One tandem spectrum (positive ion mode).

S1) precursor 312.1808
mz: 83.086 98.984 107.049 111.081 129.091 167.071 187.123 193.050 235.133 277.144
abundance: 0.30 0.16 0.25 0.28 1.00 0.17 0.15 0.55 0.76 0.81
assignment: [C6H11+] - [C7H7O+] [C7H11O+] [C7H13O2+] [C9H11O3+] - - [C14H19O3+ (loss of C2H7NO2)] [C16H21O4+ (loss of H2O + NH3)]
ID: C16H26NO5+; most likely C16H22O5 as [M+NH4]+. No structure assigned. Retention 542 s.

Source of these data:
Source given for the study: environmental samples
Mass spectrometer: Q Exactive
Material: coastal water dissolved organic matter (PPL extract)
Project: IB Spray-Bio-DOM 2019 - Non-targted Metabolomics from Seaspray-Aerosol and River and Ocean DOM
